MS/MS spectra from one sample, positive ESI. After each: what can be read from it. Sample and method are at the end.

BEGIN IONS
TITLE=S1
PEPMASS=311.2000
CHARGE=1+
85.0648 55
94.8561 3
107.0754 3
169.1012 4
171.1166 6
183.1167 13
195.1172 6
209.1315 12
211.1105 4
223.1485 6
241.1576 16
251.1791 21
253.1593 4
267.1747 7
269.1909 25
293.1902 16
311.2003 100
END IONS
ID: Ion formula C21H27O2+; adduct and structure open. (p = 0.99). Retention time: 2.6 min.
Fragment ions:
- 311.2003 C21H27O2+ precursor
- 293.1902 C21H25O+ loss of H2O
- 269.1909 C19H25O+ loss of C2H2O
- 267.1747 C19H23O+ loss of C2H4O
- 253.1593 C18H21O+ loss of C3H6O
- 251.1791 C19H23+ loss of C2H4O2
- 223.1485 C17H19+ loss of C4H8O2
- 209.1315 C16H17+
- 195.1172 C15H15+
- 183.1167 C14H15+
- 171.1166 C13H15+
- 169.1012 C13H13+
- 85.0648 C5H9O+
Chance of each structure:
- 0.26 CC(=O)C1CC=C2C3=C(CCC21C)C1(C)CCC(=O)C=C1CC3 as [M+H]+
- 0.09 CC(=O)C1CCC2C3C=CC4=CC(=O)CCC4(C)C3C(O)CC12C as [M+H-H2O]+
- 0.08 12ss-Hydroxy-pregna-4,6-dien-3,20-dion, CC(=O)C1CCC2C3C=CC4=CC(=O)CCC4(C)C3CC(O)C12C as [M+H-H2O]+
- 0.57 something else

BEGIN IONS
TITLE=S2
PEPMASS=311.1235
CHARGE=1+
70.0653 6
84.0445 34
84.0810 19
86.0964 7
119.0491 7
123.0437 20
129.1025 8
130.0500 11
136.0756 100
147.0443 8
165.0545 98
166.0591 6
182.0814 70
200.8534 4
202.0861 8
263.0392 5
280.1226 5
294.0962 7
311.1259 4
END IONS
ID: [M+H]+, C14H18N2O6, NC(CCC(O)=NC(Cc1ccc(O)cc1)C(=O)O)C(=O)O, Glutamyltyrosine [level 2] A positional isomer or stereoisomer could give the same spectrum. Belongs to Carboxylic acids and derivatives. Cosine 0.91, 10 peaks. Retention time: 0.5 min.
Fragment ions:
- 311.1259 C14H19N2O6+ precursor
- 294.0962 C14H16NO6+ loss of NH3
- 202.0861 C12H12NO2+
- 182.0814 C9H12NO3+
- 165.0545 C9H9O3+
- 147.0443 C9H7O2+
- 136.0756 C8H10NO+ tyrosine immonium
- 130.0500 C5H8NO3+
- 123.0437 C7H7O2+
- 119.0491 C8H7O+
- 84.0445 C4H6NO+

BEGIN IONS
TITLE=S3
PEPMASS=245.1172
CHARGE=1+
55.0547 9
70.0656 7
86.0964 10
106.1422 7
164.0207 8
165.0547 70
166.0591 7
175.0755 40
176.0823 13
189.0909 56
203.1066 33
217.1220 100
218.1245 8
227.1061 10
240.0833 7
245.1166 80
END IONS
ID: Ion formula C15H17O3+; adduct and structure open. (p = 1.00). Retention time: 3.5 min.
Fragment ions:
- 245.1166 C15H17O3+ precursor
- 227.1061 C15H15O2+ loss of H2O
- 217.1220 C14H17O2+ loss of CO
- 203.1066 C13H15O2+ loss of C2H2O
- 189.0909 C12H13O2+ loss of C3H4O
- 176.0823 C11H12O2+•
- 175.0755 C11H11O2+ loss of C4H6O
- 165.0547 C9H9O3+ loss of C6H8
- 55.0547 C4H7+

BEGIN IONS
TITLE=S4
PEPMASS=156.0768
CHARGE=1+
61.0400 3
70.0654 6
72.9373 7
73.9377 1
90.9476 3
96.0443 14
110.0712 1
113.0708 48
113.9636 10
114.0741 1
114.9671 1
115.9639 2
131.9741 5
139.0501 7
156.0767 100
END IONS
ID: Likely formula C6H9N3O2 ([M+H]+, ion C6H10N3O2+). Likely class: Diazines. (p = 0.94). Retention time: 2.7 min.
Fragment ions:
- 156.0767 C6H10N3O2+ precursor
- 139.0501 C6H7N2O2+ loss of NH3
- 113.0708 C5H9N2O+ loss of HNCO
- 96.0443 C5H6NO+ loss of CH4N2O
- 70.0654 C4H8N+ loss of C2H2N2O2
Chance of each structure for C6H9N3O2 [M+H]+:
- 0.30 6-amino-5-ethyl-1H-pyrimidine-2,4-dione, CCc1c(N)[nH]c(=O)[nH]c1=O
- 0.70 something else

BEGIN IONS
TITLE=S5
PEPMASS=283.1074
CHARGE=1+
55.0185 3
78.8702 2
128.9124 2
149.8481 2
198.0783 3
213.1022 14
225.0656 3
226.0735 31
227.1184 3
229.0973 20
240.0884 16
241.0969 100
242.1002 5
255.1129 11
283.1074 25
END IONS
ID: Ion formula probably C16H15N2O3+. Another ion of the same compound would help confirm this. (p = 0.81). Retention time: 3.6 min.
Fragment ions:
- 283.1074 C16H15N2O3+ precursor
- 255.1129 C15H15N2O2+ loss of CO
- 241.0969 C14H13N2O2+ loss of C2H2O
- 240.0884 C14H12N2O2+•
- 229.0973 C13H13N2O2+ loss of C3H2O
- 226.0735 C13H10N2O2+•
- 213.1022 C13H13N2O+ loss of C3H2O2

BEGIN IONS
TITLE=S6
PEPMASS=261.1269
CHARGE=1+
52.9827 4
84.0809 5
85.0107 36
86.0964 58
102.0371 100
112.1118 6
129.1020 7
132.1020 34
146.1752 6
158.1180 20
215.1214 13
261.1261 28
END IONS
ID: Likely formula C11H20N2O3S ([M+H]+, ion C11H21N2O3S+). (p = 0.99). Retention time: 2.4 min.
Fragment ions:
- 261.1261 C11H21N2O3S+ precursor
- 215.1214 C10H19N2OS+ loss of CH2O2
- 158.1180 C8H16NO2+
- 132.1020 C6H14NO2+
- 129.1020 C6H13N2O+
- 112.1118 C7H14N+
- 102.0371 C4H8NS+
- 86.0964 C5H12N+
- 85.0107 C4H5S+
- 84.0809 C5H10N+

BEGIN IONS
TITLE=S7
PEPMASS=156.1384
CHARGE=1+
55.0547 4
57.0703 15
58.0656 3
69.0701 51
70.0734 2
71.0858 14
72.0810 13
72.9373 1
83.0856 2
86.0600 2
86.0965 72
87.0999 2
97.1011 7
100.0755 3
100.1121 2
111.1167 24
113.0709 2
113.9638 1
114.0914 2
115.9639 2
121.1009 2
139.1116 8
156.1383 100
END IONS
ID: Ion formula C9H18NO+; adduct and structure open. (p = 1.00). Retention time: 2.7 min.
Fragment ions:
- 156.1383 C9H18NO+ precursor
- 139.1116 C9H15O+ loss of NH3
- 111.1167 C8H15+ loss of CH3NO
- 100.0755 C5H10NO+ loss of C4H8
- 97.1011 C7H13+ loss of C2H5NO
- 86.0965 C5H12N+ loss of C4H6O
- 72.0810 C4H10N+ loss of C5H8O
- 71.0858 C5H11+ loss of C4H7NO
- 69.0701 C5H9+ loss of C4H9NO
- 57.0703 C4H9+ loss of C5H9NO
- 55.0547 C4H7+

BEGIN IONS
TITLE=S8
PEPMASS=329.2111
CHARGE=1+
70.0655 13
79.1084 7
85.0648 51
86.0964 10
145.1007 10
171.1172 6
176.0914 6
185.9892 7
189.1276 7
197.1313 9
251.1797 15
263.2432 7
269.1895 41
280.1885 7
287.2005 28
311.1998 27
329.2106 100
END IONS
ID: The ion is best explained as C21H29O3+. Retention time: 2.6 min.
Fragment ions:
- 329.2106 C21H29O3+ precursor
- 311.1998 C21H27O2+ loss of H2O
- 287.2005 C19H27O2+ loss of C2H2O
- 269.1895 C19H25O+ loss of C2H4O2
- 251.1797 C19H23+ loss of C2H6O3
- 189.1276 C13H17O+
- 171.1172 C13H15+
- 145.1007 C11H13+
- 85.0648 C5H9O+

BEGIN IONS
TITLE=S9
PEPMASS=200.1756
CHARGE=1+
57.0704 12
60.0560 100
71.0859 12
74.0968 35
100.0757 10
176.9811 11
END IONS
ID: Likely formula C10H21N3O ([M+H]+, ion C10H22N3O+). (p = 0.99). Retention time: 3.7 min.
Fragment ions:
- 100.0757 C5H10NO+
- 74.0968 C4H12N+
- 71.0859 C5H11+
- 57.0704 C4H9+
Chance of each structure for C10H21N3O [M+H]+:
- 0.10 N-(diaminomethylidene)nonanamide, CCCCCCCCC(=O)N=C(N)N (in silico)
- 0.90 something else

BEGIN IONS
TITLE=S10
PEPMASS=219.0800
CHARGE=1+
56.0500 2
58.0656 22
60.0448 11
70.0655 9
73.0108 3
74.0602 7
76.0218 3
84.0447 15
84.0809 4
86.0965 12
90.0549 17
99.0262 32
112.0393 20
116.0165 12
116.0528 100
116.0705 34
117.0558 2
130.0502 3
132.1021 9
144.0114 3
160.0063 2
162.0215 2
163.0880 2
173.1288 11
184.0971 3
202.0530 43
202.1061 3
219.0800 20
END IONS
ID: Likely formula C8H14N2O3S ([M+H]+, ion C8H15N2O3S+). (p = 0.93). Retention time: 0.5 min.
Fragment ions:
- 219.0800 C8H15N2O3S+ precursor
- 202.0530 C8H12NO3S+ loss of NH3
- 132.1021 C6H14NO2+ loss of C2HNOS
- 116.0705 C5H10NO2+
- 116.0528 C5H10NS+
- 116.0165 C4H6NOS+
- 112.0393 C5H6NO2+
- 99.0262 C5H7S+
- 90.0549 C3H8NO2+
- 86.0965 C5H12N+
- 84.0447 C4H6NO+
- 74.0602 C3H8NO+
- 70.0655 C4H8N+
- 60.0448 C2H6NO+
- 58.0656 C3H8N+
Chance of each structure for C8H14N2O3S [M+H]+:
- 0.08 C=CCSCC(N)C(=O)NCC(=O)O (in silico)
- 0.04 CC1(C)NC(C(=O)NCC(=O)O)CS1 (in silico)
- 0.88 something else

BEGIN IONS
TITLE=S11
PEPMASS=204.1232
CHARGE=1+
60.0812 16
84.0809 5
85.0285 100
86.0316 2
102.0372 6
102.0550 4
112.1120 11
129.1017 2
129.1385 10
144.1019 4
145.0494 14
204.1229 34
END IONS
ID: [M]+ of Acetylcarnitine (C9H18NO4); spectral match. CC(=O)OC(CC(=O)O)C[N+](C)(C)C No standard was run, so an isomer is possible. Belongs to Lipids and lipid-like molecules / Fatty Acyls. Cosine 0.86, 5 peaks. Retention time: 0.3 min.
Fragment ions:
- 204.1229 C9H18NO4+ precursor
- 145.0494 C6H9O4+ loss of C3H9N
- 144.1019 C7H14NO2+ loss of C2H4O2
- 85.0285 C4H5O2+ acylcarnitine marker
- 60.0812 C3H10N+ protonated trimethylamine

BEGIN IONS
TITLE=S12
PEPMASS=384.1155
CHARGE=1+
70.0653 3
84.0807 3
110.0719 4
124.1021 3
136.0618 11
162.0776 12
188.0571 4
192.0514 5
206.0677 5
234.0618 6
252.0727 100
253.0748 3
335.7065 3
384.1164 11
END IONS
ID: Putatively S-N6-succinyladenosine (C14H17N5O8, [M+H]+): O=C(O)CC(Nc1ncnc2c1ncn2C1OC(CO)C(O)C1O)C(=O)O Stereochemistry is not determined. Compound class: Nucleosides, nucleotides, and analogues / Purine nucleosides. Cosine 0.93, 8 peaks. Retention time: 0.6 min.
Fragment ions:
- 384.1164 C14H18N5O8+ precursor
- 252.0727 C9H10N5O4+
- 206.0677 C8H8N5O2+
- 192.0514 C7H6N5O2+
- 188.0571 C8H6N5O+
- 162.0776 C7H8N5+
- 136.0618 C5H6N5+ protonated adenine

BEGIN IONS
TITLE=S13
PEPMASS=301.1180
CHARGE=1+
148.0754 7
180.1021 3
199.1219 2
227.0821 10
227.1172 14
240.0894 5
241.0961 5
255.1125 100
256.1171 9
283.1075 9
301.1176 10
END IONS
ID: Likely formula C16H16N2O4 ([M+H]+, ion C16H17N2O4+). (p = 0.83). Retention time: 3.5 min.
Fragment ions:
- 301.1176 C16H17N2O4+ precursor
- 283.1075 C16H15N2O3+ loss of H2O
- 255.1125 C15H15N2O2+ loss of CH2O2
- 241.0961 C14H13N2O2+ loss of C2H4O2
- 227.1172 C14H15N2O+ loss of C2H2O3
- 227.0821 C13H11N2O2+ loss of C3H6O2
- 148.0754 C9H10NO+
Chance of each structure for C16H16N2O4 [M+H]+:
- 0.05 C=CC1=C(C)C(=CC2=C(C)C(=CCC(=O)O)C(=O)N2)NC1=O (in silico)
- 0.05 C=CC1=C(C)C(=O)NC1=CC1=C(C)C(=CCC(=O)O)C(=O)N1 (in silico)
- 0.90 something else

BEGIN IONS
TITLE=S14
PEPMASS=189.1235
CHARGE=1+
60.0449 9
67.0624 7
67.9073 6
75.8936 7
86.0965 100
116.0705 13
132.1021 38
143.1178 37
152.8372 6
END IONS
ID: Likely formula C8H16N2O3 ([M+H]+, ion C8H17N2O3+). Likely class: Carboxylic acids and derivatives. (p = 0.95). Retention time: 0.6 min.
Fragment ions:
- 143.1178 C7H15N2O+ loss of CH2O2
- 132.1021 C6H14NO2+ loss of C2H3NO
- 116.0705 C5H10NO2+ loss of C3H7NO
- 86.0965 C5H12N+
- 60.0449 C2H6NO+
Chance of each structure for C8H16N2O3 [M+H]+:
- 0.15 Gly-Ile, CCC(C)C(NC(=O)CN)C(=O)O
- 0.12 Gly-Leu, CC(C)CC(NC(=O)CN)C(=O)O
- 0.73 something else

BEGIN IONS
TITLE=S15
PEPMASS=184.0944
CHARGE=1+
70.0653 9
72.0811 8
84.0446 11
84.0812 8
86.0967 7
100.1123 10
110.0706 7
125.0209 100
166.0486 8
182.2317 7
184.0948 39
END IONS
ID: Ion formula C7H15NNaO3+; adduct and structure open. (p = 0.99). Retention time: 0.3 min.
Fragment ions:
- 184.0948 C7H15NNaO3+ precursor
- 125.0209 C4H6NaO3+ loss of C3H9N
- 100.1123 C6H14N+ loss of CHNaO3
- 86.0967 C5H12N+ loss of C2H3NaO3
- 84.0812 C5H10N+
- 84.0446 C4H6NO+
- 72.0811 C4H10N+
- 70.0653 C4H8N+
Chance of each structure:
- 0.27 Carnitine, C[N+](C)(C)CC(O)CC(=O)O as [M+Na]+
- 0.03 C[N+](C)(C)C(CO)CC(=O)[O-] as [M+Na]+ (in silico)
- 0.70 something else

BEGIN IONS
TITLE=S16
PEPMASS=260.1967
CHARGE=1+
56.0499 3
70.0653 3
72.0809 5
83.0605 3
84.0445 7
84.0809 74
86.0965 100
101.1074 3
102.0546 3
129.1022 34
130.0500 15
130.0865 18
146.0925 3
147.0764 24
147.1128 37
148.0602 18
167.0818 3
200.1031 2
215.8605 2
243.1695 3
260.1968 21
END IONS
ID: Likely formula C12H25N3O3 ([M+H]+, ion C12H26N3O3+). Likely class: Carboxylic acids and derivatives. (p = 0.97). Retention time: 0.4 min.
Fragment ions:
- 260.1968 C12H26N3O3+ precursor
- 147.1128 C6H15N2O2+
- 147.0764 C5H11N2O3+
- 130.0865 C6H12NO2+
- 130.0500 C5H8NO3+
- 129.1022 C6H13N2O+
- 86.0965 C5H12N+
- 84.0809 C5H10N+
- 84.0445 C4H6NO+
- 72.0809 C4H10N+
Chance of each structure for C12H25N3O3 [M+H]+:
- 0.17 isoleucyl-lysine, CCC(C)C(N)C(=O)NC(CCCCN)C(=O)O
- 0.10 leucyllysine, CC(C)CC(N)C(=O)NC(CCCCN)C(=O)O
- 0.04 H-Lys-Leu-OH, CC(C)CC(NC(=O)C(N)CCCCN)C(=O)O
- 0.04 Lysyl-Isoleucine, CCC(C)C(NC(=O)C(N)CCCCN)C(=O)O
- 0.65 something else

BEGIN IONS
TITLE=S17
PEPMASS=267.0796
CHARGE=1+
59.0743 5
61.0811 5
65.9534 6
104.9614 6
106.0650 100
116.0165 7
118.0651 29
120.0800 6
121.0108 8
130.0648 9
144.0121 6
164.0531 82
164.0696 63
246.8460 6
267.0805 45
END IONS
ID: Likely formula C12H14N2O3S ([M+H]+, ion C12H15N2O3S+). (p = 0.91). Retention time: 3.0 min.
Fragment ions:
- 267.0805 C12H15N2O3S+ precursor
- 164.0531 C9H10NS+
- 144.0121 C5H6NO2S+
- 130.0648 C9H8N+
- 121.0108 C7H5S+
- 120.0800 C8H10N+
- 118.0651 C8H8N+
- 116.0165 C4H6NOS+
- 106.0650 C7H8N+
Chance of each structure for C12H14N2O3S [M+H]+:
- 0.20 O=C(O)CNC(=O)C1CSC(c2ccccc2)N1 (in silico)
- 0.04 (2-aminoacetyl) 2-phenyl-1,3-thiazolidine-4-carboxylate, NCC(=O)OC(=O)C1CSC(c2ccccc2)N1
- 0.76 something else

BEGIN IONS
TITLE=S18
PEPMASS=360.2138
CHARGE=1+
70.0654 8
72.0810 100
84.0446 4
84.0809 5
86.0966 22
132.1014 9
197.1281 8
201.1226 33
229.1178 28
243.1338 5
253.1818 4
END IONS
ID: Likely formula C16H29N3O6 ([M+H]+, ion C16H30N3O6+). (p = 0.99). Retention time: 2.4 min.
Fragment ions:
- 243.1338 C11H19N2O4+
- 229.1178 C10H17N2O4+
- 201.1226 C9H17N2O3+
- 197.1281 C10H17N2O2+
- 132.1014 C6H14NO2+
- 86.0966 C5H12N+
- 84.0809 C5H10N+
- 84.0446 C4H6NO+
- 72.0810 C4H10N+
- 70.0654 C4H8N+

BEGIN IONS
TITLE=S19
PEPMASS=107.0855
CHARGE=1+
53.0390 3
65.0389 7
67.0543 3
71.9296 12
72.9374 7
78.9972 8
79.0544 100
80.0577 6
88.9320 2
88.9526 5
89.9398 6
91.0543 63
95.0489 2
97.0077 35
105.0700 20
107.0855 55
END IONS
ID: Ion formula C8H11+; adduct and structure open. (p = 1.00). Retention time: 0.8 min.
Fragment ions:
- 107.0855 C8H11+ precursor
- 91.0543 C7H7+ loss of CH4
- 79.0544 C6H7+ loss of C2H4
- 65.0389 C5H5+ loss of C3H6
Chance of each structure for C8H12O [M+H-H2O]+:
- 0.07 2,5-dimethylcyclohexa-2,4-dien-1-ol, CC1=CC=C(C)C(O)C1
- 0.06 1,5-dimethylcyclohexa-2,4-dien-1-ol, CC1=CC=CC(C)(O)C1
- 0.05 1,4-dimethylcyclohexa-2,4-dien-1-ol, CC1=CCC(C)(O)C=C1
- 0.82 something else

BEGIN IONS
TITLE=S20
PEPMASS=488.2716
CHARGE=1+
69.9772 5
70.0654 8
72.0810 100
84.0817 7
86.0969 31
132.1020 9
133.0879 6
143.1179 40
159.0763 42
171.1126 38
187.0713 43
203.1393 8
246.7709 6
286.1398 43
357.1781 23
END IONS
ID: Likely formula C21H37N5O8 ([M+H]+, ion C21H38N5O8+). Likely class: Carboxylic acids and derivatives. (p = 0.98). Retention time: 2.3 min.
Fragment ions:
- 357.1781 C17H27NO7+•
- 286.1398 C12H20N3O5+
- 203.1393 C9H19N2O3+
- 187.0713 C7H11N2O4+
- 171.1126 C8H15N2O2+
- 159.0763 C6H11N2O3+
- 143.1179 C7H15N2O+
- 132.1020 C6H14NO2+
- 86.0969 C5H12N+
- 84.0817 C5H10N+
- 72.0810 C4H10N+
- 70.0654 C4H8N+
Chance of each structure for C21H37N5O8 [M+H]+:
- 0.10 CC(C)CC(NC(=O)C(C)NC(=O)C(CC(=O)O)NC(=O)C(C)NC(=O)C(N)C(C)C)C(=O)O (in silico)
- 0.90 something else

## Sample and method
Source: Rattus norvegicus
Mass spectrometer: Q Exactive
Study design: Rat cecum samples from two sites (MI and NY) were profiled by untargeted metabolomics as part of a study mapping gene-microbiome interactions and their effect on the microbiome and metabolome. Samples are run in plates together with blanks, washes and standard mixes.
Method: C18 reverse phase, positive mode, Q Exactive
Material: cecum
Setting: site NY
Extract: 50% MeOH
Data set: CMI - SEED - Cecum Metabolomics
